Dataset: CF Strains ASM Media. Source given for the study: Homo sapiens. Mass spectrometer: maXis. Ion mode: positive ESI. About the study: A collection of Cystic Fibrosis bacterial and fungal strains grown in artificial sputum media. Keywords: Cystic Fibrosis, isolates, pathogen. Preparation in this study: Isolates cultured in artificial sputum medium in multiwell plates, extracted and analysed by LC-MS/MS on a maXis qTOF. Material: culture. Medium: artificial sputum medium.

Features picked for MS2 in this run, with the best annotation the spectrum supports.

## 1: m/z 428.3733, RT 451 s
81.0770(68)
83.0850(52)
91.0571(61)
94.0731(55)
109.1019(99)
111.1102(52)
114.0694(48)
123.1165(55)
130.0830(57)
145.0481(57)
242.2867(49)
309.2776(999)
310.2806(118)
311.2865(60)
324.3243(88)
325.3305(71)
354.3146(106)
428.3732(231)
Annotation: Composition C25H50NO4+; not identified further.
Fragment ions: m/z 83.0850 C6H11+; m/z 109.1019 C8H13+; m/z 123.1165 C9H15+; m/z 309.2776 C20H37O2+; m/z 324.3243 C21H42NO+; m/z 428.3732 C25H50NO4+ precursor

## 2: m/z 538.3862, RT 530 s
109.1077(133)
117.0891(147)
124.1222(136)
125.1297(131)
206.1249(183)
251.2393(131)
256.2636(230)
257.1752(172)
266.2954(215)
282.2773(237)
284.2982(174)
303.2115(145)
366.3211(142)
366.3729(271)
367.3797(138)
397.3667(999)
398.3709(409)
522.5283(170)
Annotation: Level 3: LPE 22:0 | C27H56NO7P | [M+H]+.
Fragment ions: m/z 256.2636 C16H34NO+; m/z 257.1752 C14H25O4+; m/z 282.2773 C18H36NO+; m/z 366.3729 C24H48NO+; m/z 397.3667 C25H49O3+

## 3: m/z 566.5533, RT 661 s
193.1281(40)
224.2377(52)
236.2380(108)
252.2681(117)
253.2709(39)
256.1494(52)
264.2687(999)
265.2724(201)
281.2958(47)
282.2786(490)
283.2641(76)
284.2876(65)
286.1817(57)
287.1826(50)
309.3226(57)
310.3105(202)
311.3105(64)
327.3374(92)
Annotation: Fragments are those of a ceramide. Mass fits Cer 18:1;O2/18:0, C36H71NO3, as [M+H]+.
Fragment ions: m/z 224.2377 C15H30N+; m/z 236.2380 C16H30N+; m/z 252.2681 C17H34N+; m/z 264.2687 C18H34N+; m/z 282.2786 C18H36NO+; m/z 283.2641 C18H35O2+; m/z 310.3105 C20H40NO+

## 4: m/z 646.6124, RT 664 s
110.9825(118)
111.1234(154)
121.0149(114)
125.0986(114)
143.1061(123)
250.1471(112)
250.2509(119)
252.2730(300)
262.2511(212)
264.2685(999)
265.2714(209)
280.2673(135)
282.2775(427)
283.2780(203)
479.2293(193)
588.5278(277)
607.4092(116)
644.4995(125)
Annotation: ceramide; Cer 18:1;O2/24:2; C42H79NO3; [M+H]+.
Fragment ions: m/z 143.1061 C8H15O2+; m/z 250.2509 C17H32N+; m/z 262.2511 C18H32N+; m/z 264.2685 C18H34N+; m/z 282.2775 C18H36NO+

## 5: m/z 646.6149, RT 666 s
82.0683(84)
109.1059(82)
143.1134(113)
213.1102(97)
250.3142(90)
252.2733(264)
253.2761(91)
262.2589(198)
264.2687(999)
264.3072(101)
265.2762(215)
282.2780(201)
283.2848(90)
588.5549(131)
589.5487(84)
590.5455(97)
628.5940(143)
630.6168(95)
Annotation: Fragments are those of a ceramide. Mass fits Cer 18:1;O2/24:2, C42H79NO3, as [M+H]+.
Fragment ions: m/z 264.2687 C18H34N+; m/z 282.2780 C18H36NO+
